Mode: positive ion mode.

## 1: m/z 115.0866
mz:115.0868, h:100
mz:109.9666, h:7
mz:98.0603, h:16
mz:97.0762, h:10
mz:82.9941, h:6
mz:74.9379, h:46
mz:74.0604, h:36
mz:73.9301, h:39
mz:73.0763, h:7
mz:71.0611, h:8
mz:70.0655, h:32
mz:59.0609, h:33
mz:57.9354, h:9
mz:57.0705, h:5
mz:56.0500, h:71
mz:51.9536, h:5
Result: The ion is C5H11N2O+. It comes off at 620 s.
Fragment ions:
  56.0500 C3H6N+ loss of C2H5NO
  57.0705 C4H9+ loss of CH2N2O
  59.0609 C2H7N2+ loss of C3H4O
  70.0655 C4H8N+ loss of CH3NO
  71.0611 C3H7N2+ loss of C2H4O
  73.0763 C3H9N2+ loss of C2H2O
  74.0604 C3H8NO+ loss of C2H3N
  97.0762 C5H9N2+ loss of H2O
  98.0603 C5H8NO+ loss of NH3
  115.0868 C5H11N2O+ (precursor)

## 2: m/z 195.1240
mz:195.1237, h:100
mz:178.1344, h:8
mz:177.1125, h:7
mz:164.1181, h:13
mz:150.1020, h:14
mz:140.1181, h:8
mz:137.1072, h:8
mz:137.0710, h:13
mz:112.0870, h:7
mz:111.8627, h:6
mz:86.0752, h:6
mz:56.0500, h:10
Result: Ion C9H15N4O+, likely [M+H]+ of C9H14N4O; structure open. It comes off at 627 s.
Possible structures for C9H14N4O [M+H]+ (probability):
  Cc1cnc2n1CCC(N)C(=O)N2C 0.09
  Cc1ncc2n1CCC(N)C(=O)N2C 0.04
  Cc1ncn2c1N(C)C(=O)C(N)CC2 0.04
  something else 0.83
Fragment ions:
  56.0500 C3H6N+
  112.0870 C5H10N3+ loss of C4H5NO
  137.0710 C7H9N2O+ loss of C2H6N2
  137.1072 C8H13N2+ loss of CH2N2O
  140.1181 C7H14N3+ loss of C2HNO
  150.1020 C8H12N3+ loss of CH3NO
  195.1237 C9H15N4O+ (precursor)

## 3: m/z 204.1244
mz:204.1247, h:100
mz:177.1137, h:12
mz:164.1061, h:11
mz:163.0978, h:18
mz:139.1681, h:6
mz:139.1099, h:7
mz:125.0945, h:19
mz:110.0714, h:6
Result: Tentative composition C10H14N5+. It comes off at 637 s.
Fragment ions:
  110.0714 C5H8N3+ loss of C5H6N2
  163.0978 C8H11N4+ loss of C2H3N
  164.1061 C8H12N4+•
  204.1247 C10H14N5+ (precursor)

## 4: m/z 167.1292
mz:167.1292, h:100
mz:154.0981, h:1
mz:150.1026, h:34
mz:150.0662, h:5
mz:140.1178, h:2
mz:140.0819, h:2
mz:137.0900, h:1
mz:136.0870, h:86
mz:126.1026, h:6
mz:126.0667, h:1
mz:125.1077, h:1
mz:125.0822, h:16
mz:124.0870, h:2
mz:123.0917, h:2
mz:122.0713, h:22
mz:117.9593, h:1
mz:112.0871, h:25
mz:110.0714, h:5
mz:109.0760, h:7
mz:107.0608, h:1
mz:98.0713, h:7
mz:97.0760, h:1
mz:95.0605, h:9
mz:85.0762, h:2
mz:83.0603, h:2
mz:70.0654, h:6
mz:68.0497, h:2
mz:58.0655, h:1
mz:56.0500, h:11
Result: Ion C8H15N4+, likely [M+H]+ of C8H14N4; structure open. It comes off at 702 s.
Fragment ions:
  56.0500 C3H6N+
  70.0654 C4H8N+ loss of C4H7N3
  95.0605 C5H7N2+ loss of C3H8N2
  98.0713 C4H8N3+ loss of C4H7N
  109.0760 C6H9N2+ loss of C2H6N2
  110.0714 C5H8N3+ loss of C3H7N
  112.0871 C5H10N3+ loss of C3H5N
  122.0713 C6H8N3+ loss of C2H7N
  125.0822 C5H9N4+ loss of C3H6
  126.1026 C6H12N3+ loss of C2H3N
  136.0870 C7H10N3+ loss of CH5N
  150.1026 C8H12N3+ loss of NH3
  167.1292 C8H15N4+ (precursor)

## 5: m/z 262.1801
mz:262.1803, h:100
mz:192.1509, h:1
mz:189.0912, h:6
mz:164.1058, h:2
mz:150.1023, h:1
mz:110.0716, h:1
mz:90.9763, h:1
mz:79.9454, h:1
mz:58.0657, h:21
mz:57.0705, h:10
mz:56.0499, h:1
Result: The ion is C16H24NO2+. It comes off at 709 s.
Fragment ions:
  56.0499 C3H6N+
  57.0705 C4H9+
  58.0657 C3H8N+
  189.0912 C12H13O2+ loss of C4H11N
  262.1803 C16H24NO2+ (precursor)

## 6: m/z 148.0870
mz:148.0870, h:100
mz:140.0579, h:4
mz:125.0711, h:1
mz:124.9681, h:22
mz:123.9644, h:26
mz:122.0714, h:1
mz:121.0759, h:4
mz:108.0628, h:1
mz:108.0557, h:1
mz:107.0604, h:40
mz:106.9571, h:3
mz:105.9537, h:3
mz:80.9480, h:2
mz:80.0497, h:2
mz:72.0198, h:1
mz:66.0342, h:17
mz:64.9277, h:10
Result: The ion is C8H10N3+. It comes off at 710 s.
Fragment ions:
  66.0342 C4H4N+ loss of C4H6N2
  80.0497 C5H6N+ loss of C3H4N2
  107.0604 C6H7N2+ loss of C2H3N
  121.0759 C7H9N2+ loss of HCN
  148.0870 C8H10N3+ (precursor)

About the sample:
Organism or sample type: Mus musculus
Instrument: Q Exactive
Preparation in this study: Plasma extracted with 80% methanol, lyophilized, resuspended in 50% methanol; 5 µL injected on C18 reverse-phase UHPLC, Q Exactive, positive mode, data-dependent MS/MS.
Latitude and longitude as deposited: 40.10 N, 107.25 W
Setting: normal light:dark cycle
Material: blood plasma
Treatment: heat-killed Mycobacterium vaccae immunization
Strain: C57BL/6N
Social defeat: no (home cage control)
Time: day 64
Method: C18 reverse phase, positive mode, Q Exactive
Data set: ONR Primary - plasma
Accession: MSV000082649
